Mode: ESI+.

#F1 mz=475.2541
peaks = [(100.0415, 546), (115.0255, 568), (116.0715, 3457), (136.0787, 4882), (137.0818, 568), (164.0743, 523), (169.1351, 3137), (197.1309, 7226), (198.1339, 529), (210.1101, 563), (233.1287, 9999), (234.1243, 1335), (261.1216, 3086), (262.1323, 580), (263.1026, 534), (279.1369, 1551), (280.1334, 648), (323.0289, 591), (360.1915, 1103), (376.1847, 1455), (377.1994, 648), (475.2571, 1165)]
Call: Likely formula C24H34N4O6 ([M+H]+, ion C24H35N4O6+). Likely class: Polypeptides. Confidence 0.95. Elutes at 2.8 min.
Chance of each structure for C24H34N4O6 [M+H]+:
- CC(C)C(N)C(=O)N1CCCC1C(=O)NC(Cc1ccc(O)cc1)C(=O)N1CCCC1C(=O)O (in silico): 0.23
- not listed: 0.77
Peak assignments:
- 116.0715 = C5H10NO2+
- 233.1287 = C13H17N2O2+
- 234.1243 = C12H16N3O2+
- 263.1026 = C13H15N2O4+
- 280.1334 = C18H18NO2+
- 360.1915 = C19H26N3O4+
- 376.1847 = C19H26N3O5+ loss of C5H9NO
- 377.1994 = C22H25N4O2+ loss of C2H10O4
- 475.2571 = C24H35N4O6+ precursor

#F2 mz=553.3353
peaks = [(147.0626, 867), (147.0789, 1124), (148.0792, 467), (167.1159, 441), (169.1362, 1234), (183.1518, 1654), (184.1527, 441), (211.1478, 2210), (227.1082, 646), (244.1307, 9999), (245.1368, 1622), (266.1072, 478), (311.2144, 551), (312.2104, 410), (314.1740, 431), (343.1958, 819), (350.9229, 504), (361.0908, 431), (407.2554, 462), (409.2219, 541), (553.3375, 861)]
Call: Likely formula C26H44N6O7 ([M+H]+, ion C26H45N6O7+). Confidence 0.94. Elutes at 2.8 min.
Chance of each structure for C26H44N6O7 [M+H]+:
- CC(C)CC(N)C(=O)N1CCCC1C(=O)NC(C(=O)N1CCCC1C(=O)NC(CCC(N)=O)C(=O)O)C(C)C: 0.53
- CCC(C)C(N)C(=O)N1CCCC1C(=O)NC(C(=O)N1CCCC1C(=O)NC(CCC(N)=O)C(=O)O)C(C)C (in silico): 0.07
- not listed: 0.40
Peak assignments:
- 147.0789 = C8H9N3+•
- 211.1478 = C16H19+
- 311.2144 = C20H27N2O+
- 314.1740 = C19H24NO3+
- 553.3375 = C26H45N6O7+ precursor

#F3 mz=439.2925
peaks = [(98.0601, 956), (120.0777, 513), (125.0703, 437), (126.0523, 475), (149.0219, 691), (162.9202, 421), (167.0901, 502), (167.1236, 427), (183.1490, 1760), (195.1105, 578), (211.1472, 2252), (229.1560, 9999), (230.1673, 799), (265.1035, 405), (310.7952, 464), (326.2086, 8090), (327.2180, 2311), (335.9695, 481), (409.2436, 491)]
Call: Likely formula C22H38N4O5 ([M+H]+, ion C22H39N4O5+). Likely class: Polypeptides. Confidence 0.93. Elutes at 3.2 min.
Chance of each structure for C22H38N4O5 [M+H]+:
- CC(C)CC(N)C(=O)N1CCCC1C(=O)N1CCCC1C(=O)NC(CC(C)C)C(=O)O: 0.09
- CCC(C)C(N)C(=O)N1CCCC1C(=O)N1CCCC1C(=O)NC(CC(C)C)C(=O)O (in silico): 0.07
- CCC(C)C(NC(=O)C1CCCN1C(=O)C1CCCN1C(=O)C(N)CC(C)C)C(=O)O (in silico): 0.04
- CCC(C)C(N)C(=O)N1CCCC1C(=O)N1CCCC1C(=O)NC(C(=O)O)C(C)CC (in silico): 0.04
- not listed: 0.76
Peak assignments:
- 98.0601 = C5H8NO+
- 120.0777 = C3H10N3O2+
- 125.0703 = C6H9N2O+
- 183.1490 = C10H19N2O+
- 211.1472 = C16H19+
- 229.1560 = C11H21N2O3+
- 326.2086 = C16H28N3O4+
- 409.2436 = C20H33N4O5+ loss of C2H6

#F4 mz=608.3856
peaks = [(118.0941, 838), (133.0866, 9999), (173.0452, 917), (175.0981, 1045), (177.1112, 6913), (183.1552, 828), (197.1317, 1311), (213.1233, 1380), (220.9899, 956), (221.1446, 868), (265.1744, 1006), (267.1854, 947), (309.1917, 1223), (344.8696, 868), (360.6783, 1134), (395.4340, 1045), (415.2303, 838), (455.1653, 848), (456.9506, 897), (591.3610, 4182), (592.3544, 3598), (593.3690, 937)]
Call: Ion formula C26H58NO14+; adduct and structure open. Likely class: Organooxygen compounds. Confidence 0.92. Elutes at 3.2 min.
Peak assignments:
- 133.0866 = C6H13O3+
- 173.0452 = C7H9O5+
- 175.0981 = C8H15O4+
- 177.1112 = C8H17O4+
- 197.1317 = C15H17+
- 309.1917 = C14H29O7+
- 591.3610 = C26H55O14+ loss of NH3
- 592.3544 = C25H54NO14+ loss of CH4

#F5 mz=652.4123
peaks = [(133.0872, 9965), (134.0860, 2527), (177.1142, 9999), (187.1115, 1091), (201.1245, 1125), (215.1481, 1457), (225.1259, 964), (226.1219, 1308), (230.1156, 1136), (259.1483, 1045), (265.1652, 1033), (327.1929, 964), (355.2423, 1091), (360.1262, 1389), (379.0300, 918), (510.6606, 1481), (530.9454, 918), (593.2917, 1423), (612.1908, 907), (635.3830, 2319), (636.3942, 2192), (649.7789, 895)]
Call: Ion formula C28H62NO15+; adduct and structure open. Likely class: Organooxygen compounds. Confidence 0.92. Elutes at 3.3 min.
Peak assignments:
- 133.0872 = C6H13O3+
- 177.1142 = C11H15NO+•
- 187.1115 = C13H15O+
- 225.1259 = C16H17O+
- 226.1219 = C15H16NO+
- 259.1483 = C20H19+
- 265.1652 = C12H25O6+
- 355.2423 = C27H31+
- 635.3830 = C28H59O15+ loss of NH3

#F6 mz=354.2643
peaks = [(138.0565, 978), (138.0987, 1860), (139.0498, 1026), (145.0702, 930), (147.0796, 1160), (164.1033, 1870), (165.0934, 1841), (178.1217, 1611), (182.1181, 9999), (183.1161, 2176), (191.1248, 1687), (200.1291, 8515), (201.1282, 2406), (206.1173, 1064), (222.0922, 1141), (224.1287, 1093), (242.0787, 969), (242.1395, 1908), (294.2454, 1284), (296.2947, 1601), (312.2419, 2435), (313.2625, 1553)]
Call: Ion formula C20H36NO4+; adduct and structure open. Confidence 0.93. Elutes at 6.1 min.
Peak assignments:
- 147.0796 = C10H11O+
- 178.1217 = C11H16NO+
- 182.1181 = C10H16NO2+
- 183.1161 = C14H15+
- 200.1291 = C10H18NO3+
- 224.1287 = C12H18NO3+
- 242.1395 = C12H20NO4+

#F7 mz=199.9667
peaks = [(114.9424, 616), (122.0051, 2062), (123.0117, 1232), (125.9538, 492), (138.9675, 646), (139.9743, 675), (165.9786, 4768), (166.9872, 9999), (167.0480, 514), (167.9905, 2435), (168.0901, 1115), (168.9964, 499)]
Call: Likely formula C7H5NS3 ([M+H]+, ion C7H6NS3+). Confidence 0.95. Elutes at 8.1 min.
Chance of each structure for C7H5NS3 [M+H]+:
- 2-(disulfanyl)-1,3-benzothiazole, SSc1nc2ccccc2s1: 0.20
- not listed: 0.80
Peak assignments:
- 122.0051 = C6H4NS+ loss of CH2S2
- 165.9786 = C7H4NS2+ loss of H2S
- 166.9872 = C7H5NS2+•

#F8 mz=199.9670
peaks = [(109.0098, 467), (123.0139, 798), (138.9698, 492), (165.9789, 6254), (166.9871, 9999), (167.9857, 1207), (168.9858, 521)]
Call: Likely formula C7H5NS3 ([M+H]+, ion C7H6NS3+). Confidence 0.99. Elutes at 8.7 min.
Chance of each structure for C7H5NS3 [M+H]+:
- 2-(disulfanyl)-1,3-benzothiazole, SSc1nc2ccccc2s1: 0.29
- not listed: 0.71
Peak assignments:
- 109.0098 = C6H5S+ loss of CHNS2
- 165.9789 = C7H4NS2+ loss of H2S
- 166.9871 = C7H5NS2+•

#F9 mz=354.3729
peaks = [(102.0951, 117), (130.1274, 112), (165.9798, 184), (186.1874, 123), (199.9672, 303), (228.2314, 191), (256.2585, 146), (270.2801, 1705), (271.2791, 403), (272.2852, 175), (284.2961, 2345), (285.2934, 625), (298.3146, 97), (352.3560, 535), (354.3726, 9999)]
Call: Likely formula C23H47NO ([M+H]+, ion C23H48NO+). Confidence 0.97. Elutes at 8.7 min.
Chance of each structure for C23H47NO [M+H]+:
- N-hexylheptadecanamide, CCCCCCCCCCCCCCCCC(=O)NCCCCCC: 0.07
- N-(3-methylbutyl)octadecanamide, CCCCCCCCCCCCCCCCCC(=O)NCCC(C)C: 0.07
- amylamine-C18:0, CCCCCCCCCCCCCCCCCC(=O)NCCCCC: 0.07
- not listed: 0.79
Peak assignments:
- 228.2314 = C14H30NO+
- 270.2801 = C17H36NO+ loss of C6H12
- 284.2961 = C18H38NO+ loss of C5H10
- 354.3726 = C23H48NO+ precursor

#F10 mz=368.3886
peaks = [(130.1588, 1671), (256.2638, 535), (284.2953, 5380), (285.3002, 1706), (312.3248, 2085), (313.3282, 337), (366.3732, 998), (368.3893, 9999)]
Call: Likely formula C24H49NO ([M+H]+, ion C24H50NO+). Likely class: Fatty Acyls. Confidence 0.97. Elutes at 9.3 min.
Peak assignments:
- 130.1588 = C8H20N+
- 256.2638 = C16H34NO+
- 284.2953 = C18H38NO+ loss of C6H12
- 312.3248 = C20H42NO+ loss of C4H8
- 368.3893 = C24H50NO+ precursor

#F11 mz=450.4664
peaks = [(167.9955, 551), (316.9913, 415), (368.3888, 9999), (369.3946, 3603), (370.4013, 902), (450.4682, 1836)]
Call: Ion formula C30H60NO+; adduct and structure open. Confidence 0.90. Elutes at 10.6 min.
Chance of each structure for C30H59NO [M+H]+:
- CCCCCCCCCCCCCCCCCCCCCCCC(=O)NC1CCCCC1 (in silico): 0.10
- not listed: 0.90
Peak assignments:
- 368.3888 = C24H50NO+ loss of C6H10
- 450.4682 = C30H60NO+ precursor

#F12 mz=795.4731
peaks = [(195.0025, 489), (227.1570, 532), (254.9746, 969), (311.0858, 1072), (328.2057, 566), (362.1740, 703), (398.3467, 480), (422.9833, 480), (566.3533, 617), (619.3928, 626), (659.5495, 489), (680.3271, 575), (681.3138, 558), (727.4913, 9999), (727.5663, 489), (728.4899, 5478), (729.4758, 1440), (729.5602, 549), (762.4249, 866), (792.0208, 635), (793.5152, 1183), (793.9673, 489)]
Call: No annotation. Elutes at 11.9 min.

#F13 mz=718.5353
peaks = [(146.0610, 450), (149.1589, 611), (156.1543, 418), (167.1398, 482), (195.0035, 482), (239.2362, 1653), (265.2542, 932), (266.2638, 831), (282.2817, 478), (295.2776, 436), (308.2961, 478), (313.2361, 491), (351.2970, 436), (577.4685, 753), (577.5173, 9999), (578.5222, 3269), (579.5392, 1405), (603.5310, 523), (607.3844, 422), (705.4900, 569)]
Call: [M+H]+ of PE 34:1, C39H76NO8P (rule-based lipid annotation). Elutes at 12.2 min.
Peak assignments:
- 146.0610 = C9H8NO+
- 239.2362 = C16H31O+
- 265.2542 = C18H33O+
- 308.2961 = C20H38NO+
- 313.2361 = C18H33O4+
- 577.5173 = C37H69O4+
- 579.5392 = C37H71O4+

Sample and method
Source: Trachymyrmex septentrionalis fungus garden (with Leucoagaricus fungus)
MS platform: maXis
Sample: extract: dichloromethane-methanol 2:1; material: fungus garden; health: healthy; latitude and longitude as deposited: 34.68 N, 78.60 W; method: UPLC C18 reversed phase, maXis Q-TOF, ESI positive; setting: North Carolina (colony collection site)
Dataset: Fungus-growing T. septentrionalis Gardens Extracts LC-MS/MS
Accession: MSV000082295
